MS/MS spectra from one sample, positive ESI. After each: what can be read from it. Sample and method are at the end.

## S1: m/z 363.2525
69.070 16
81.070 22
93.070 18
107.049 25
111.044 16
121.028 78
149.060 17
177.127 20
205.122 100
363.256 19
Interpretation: Ion formula C22H35O4+; adduct and structure open. (p = 0.97). RT = 273 s

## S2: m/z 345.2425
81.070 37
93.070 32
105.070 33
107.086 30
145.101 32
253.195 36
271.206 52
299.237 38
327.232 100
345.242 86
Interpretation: Assigned ions: 327.232 C22H31O2+, 299.237 C21H31O+, 271.206 C19H27O+. Ion formula C22H33O3+; adduct and structure open. (p = 0.99). RT = 274 s

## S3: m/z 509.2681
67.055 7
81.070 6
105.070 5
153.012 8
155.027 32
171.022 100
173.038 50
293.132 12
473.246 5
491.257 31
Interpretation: Formula only (level 4): C26H40N2O6S, [M+H]+. RT = 275 s

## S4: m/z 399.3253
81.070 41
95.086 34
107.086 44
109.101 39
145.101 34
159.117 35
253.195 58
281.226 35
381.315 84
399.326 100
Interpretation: Fragment formulas: 381.315 C27H41O+, 253.195 C19H25+, 107.086 C8H11+. Ion formula C27H43O2+; adduct and structure open. Likely class: Steroids and steroid derivatives. (p = 1.00). RT = 275 s

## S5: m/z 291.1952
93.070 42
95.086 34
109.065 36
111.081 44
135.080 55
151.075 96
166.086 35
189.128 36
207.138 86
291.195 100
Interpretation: Ion formula C18H27O3+; adduct and structure open. (p = 0.99). RT = 275 s

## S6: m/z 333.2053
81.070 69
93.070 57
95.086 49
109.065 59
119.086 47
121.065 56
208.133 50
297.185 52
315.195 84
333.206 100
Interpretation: Main product ions: 315.195 C20H27O3+, 81.070 C6H9+. Ion formula C20H29O4+; adduct and structure open. (p = 1.00). RT = 276 s

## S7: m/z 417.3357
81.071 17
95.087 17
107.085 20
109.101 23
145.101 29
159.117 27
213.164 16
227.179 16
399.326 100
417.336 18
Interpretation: Ion formula C27H45O3+; adduct and structure open. Likely class: Steroids and steroid derivatives. (p = 1.00). RT = 277 s

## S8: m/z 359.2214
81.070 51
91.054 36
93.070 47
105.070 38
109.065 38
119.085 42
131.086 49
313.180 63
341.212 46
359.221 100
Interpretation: Fragment formulas: 313.180 C20H25O3+, 131.086 C10H11+, 81.070 C6H9+. Ion formula C22H31O4+; adduct and structure open. (p = 1.00). RT = 278 s

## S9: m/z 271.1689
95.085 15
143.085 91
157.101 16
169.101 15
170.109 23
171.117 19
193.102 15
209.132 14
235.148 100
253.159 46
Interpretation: Ion formula C18H23O2+; adduct and structure open. (p = 0.99). RT = 278 s

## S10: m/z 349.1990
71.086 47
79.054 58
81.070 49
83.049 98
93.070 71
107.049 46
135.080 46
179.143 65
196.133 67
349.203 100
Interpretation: Ion formula C20H29O5+; adduct and structure open. (p = 0.99). RT = 279 s

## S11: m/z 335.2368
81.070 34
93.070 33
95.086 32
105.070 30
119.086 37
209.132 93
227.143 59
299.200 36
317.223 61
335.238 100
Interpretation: Ion formula C24H31O+; adduct and structure open. May be an in-source fragment. (p = 0.95). RT = 280 s

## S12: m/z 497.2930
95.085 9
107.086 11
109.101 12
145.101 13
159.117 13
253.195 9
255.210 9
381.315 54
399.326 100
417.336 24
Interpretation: Peaks explained: 417.336 C27H45O3+, 399.326 C27H43O2+, 159.117 C12H15+, 145.101 C11H13+. Ion formula C27H45O6S+; adduct and structure open. Likely class: Steroids and steroid derivatives. (p = 1.00). RT = 280 s

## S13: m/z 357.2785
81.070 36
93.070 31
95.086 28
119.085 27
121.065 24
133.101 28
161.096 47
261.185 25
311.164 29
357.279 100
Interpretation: Fragment formulas: 161.096 C11H13O+, 81.070 C6H9+. Ion formula C24H37O2+; adduct and structure open. (p = 1.00). RT = 280 s

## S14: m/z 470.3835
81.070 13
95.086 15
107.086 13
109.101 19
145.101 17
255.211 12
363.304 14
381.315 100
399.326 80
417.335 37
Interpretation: Fragments: 399.326 C27H43O2+, 381.315 C27H41O+. Ion formula C27H52NO5+; adduct and structure open. (p = 1.00). RT = 281 s

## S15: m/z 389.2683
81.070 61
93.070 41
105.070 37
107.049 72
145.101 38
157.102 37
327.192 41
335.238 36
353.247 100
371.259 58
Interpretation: Level 4: C24H37O4+. RT = 282 s

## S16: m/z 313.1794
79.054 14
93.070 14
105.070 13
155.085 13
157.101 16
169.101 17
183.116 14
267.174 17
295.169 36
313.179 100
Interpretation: Main product ions: 295.169 C20H23O2+, 267.174 C19H23O+, 183.116 C14H15+, 169.101 C13H13+, 157.101 C12H13+, 93.070 C7H9+. Ion formula C20H25O3+; adduct and structure open. (p = 0.99). RT = 282 s

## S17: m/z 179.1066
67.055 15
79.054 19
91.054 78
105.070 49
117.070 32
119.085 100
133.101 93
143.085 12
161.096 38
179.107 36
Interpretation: Main product ions: 119.085 C9H11+, 91.054 C7H7+. Ion C11H15O2+, likely [M+H]+ of C11H14O2; structure open. (p = 0.75). RT = 282 s

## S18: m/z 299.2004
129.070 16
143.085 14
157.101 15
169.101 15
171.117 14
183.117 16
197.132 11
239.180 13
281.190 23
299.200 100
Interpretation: Fragment formulas: 281.190 C20H25O+, 183.117 C14H15+, 157.101 C12H13+, 129.070 C10H9+. Ion formula C20H27O2+; adduct and structure open. (p = 1.00). RT = 283 s

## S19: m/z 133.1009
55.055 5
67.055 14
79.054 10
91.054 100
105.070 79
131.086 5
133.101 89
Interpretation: Ion formula C10H13+; adduct and structure open. (p = 1.00). RT = 283 s

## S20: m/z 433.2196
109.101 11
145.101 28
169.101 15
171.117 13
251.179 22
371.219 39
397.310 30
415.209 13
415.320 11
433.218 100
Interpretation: Fragment formulas: 415.209 C22H32NaO6+, 371.219 C21H32NaO4+, 251.179 C19H23+, 171.117 C13H15+, 169.101 C13H13+, 145.101 C11H13+. Ion C22H34NaO7+, likely [M+Na]+ of C22H34O7; structure open. (p = 0.91). RT = 283 s

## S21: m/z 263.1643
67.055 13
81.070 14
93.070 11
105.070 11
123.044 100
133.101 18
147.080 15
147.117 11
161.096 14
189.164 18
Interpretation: Ion formula C16H23O3+; adduct and structure open. (p = 0.99). RT = 288 s

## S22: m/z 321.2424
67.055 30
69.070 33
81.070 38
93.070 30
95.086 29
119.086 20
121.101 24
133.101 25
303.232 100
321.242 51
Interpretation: Ion C20H33O3+, likely [M+H]+ of C20H32O3; structure open. (p = 0.80). RT = 290 s

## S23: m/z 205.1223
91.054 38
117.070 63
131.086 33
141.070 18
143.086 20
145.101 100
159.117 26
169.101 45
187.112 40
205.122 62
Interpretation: Ion formula C13H17O2+; adduct and structure open. (p = 1.00). RT = 291 s

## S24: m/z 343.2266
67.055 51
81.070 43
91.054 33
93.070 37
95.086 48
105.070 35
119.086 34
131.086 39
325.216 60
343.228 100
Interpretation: Ion formula C22H31O3+; adduct and structure open. (p = 1.00). RT = 292 s

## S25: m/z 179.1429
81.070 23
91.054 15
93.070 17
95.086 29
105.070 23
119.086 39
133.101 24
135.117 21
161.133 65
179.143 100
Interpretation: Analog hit: 12-Hydroxy lauric acid | O=C(O)CCCCCCCCCCCO | [M+H-2H2O]+ | delta -2.0157 | -H2. Ion formula C12H19O+. The link is tentative. RT = 292 s

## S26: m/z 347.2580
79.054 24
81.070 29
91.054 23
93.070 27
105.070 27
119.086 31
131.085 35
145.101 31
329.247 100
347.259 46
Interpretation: Assigned ions: 329.247 C22H33O2+, 145.101 C11H13+, 131.085 C10H11+, 119.086 C9H11+, 105.070 C8H9+, 81.070 C6H9+. Ion formula C22H35O3+; adduct and structure open. (p = 1.00). RT = 293 s.
Ranked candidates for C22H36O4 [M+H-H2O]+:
  Ciprostene (calcium salt), CCCCCC(O)C=CC1C(O)CC2(C)CC(=CCCCC(=O)O)CC12 (11%)
  CCCCCC(O)C=CC1C(O)CC2CC(C(C)CCCC(=O)O)=CC21 (8%)
  something else (81%)

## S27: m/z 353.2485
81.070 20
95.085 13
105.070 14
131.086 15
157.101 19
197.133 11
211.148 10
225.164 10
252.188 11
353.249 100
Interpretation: Ion formula C24H33O2+; adduct and structure open. Likely class: Steroids and steroid derivatives. (p = 0.99). RT = 293 s

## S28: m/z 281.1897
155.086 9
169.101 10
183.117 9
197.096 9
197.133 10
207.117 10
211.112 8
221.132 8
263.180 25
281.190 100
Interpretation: Fragments: 263.180 C20H23+, 207.117 C16H15+, 197.133 C15H17+, 169.101 C13H13+. Ion formula C20H25O+; adduct and structure open. (p = 0.99). RT = 294 s

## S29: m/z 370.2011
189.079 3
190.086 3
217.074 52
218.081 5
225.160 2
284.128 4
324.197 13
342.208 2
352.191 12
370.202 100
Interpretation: Ion formula C22H28NO4+; adduct and structure open. (p = 0.99). RT = 295 s

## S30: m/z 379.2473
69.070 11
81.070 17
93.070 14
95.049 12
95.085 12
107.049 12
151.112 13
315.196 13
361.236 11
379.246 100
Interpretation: Main product ions: 315.196 C20H27O3+, 151.112 C10H15O+, 107.049 C7H7O+, 95.085 C7H11+, 93.070 C7H9+, 81.070 C6H9+. Ion formula C22H35O5+; adduct and structure open. (p = 0.99). RT = 295 s

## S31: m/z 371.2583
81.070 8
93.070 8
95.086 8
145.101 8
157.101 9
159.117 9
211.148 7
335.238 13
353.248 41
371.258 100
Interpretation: Fragments: 353.248 C24H33O2+, 335.238 C24H31O+, 159.117 C12H15+, 157.101 C12H13+, 145.101 C11H13+, 95.086 C7H11+. Ion formula C24H35O3+; adduct and structure open. Likely class: Steroids and steroid derivatives. (p = 1.00). RT = 296 s

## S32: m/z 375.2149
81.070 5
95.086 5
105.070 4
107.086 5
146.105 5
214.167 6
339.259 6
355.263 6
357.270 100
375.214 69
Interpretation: No confident match or formula. RT = 297 s

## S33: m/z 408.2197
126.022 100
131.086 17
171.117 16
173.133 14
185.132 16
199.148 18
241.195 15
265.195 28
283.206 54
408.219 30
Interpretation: Fragments: 283.206 C20H27O+, 126.022 C2H8NO3S+. Level 3: related to FA 20:5 amide of taurine, with -H2 (-2.0157 Da). Likely C22H33NO4S, observed as [M+H]+. Most simply two fewer hydrogens (one more ring or double bond), position undetermined. RT = 298 s

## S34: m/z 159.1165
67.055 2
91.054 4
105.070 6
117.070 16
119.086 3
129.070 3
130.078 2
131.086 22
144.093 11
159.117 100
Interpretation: Ion formula C12H15+; adduct and structure open. (p = 1.00). RT = 298 s

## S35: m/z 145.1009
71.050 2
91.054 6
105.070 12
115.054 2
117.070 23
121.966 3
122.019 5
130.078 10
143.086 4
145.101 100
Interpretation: Fragment formulas: 117.070 C9H9+, 115.054 C9H7+, 105.070 C8H9+, 91.054 C7H7+. Ion formula C11H13+; adduct and structure open. (p = 1.00). RT = 299 s

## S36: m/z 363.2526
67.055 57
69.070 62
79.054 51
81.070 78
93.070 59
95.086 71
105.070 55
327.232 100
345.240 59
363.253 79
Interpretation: Ion formula C22H35O4+; adduct and structure open. (p = 1.00). RT = 299 s

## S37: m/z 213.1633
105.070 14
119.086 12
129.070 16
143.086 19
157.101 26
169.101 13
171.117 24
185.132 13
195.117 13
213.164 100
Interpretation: Fragment formulas: 171.117 C13H15+, 157.101 C12H13+, 143.086 C11H11+, 129.070 C10H9+. Ion formula C16H21+; adduct and structure open. (p = 1.00). RT = 300 s

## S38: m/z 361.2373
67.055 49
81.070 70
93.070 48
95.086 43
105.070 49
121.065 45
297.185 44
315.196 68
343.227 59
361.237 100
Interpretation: Ion formula C22H33O4+; adduct and structure open. (p = 1.00). RT = 301 s.
Ranked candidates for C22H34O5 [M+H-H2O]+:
  CCCCCC(O)C=CC1C(=O)CC(O)C1CC=CCC=CC(=O)OCC (7%)
  something else (93%)

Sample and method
Source given for the study: environmental samples
Mass spectrometer: Q Exactive
Method: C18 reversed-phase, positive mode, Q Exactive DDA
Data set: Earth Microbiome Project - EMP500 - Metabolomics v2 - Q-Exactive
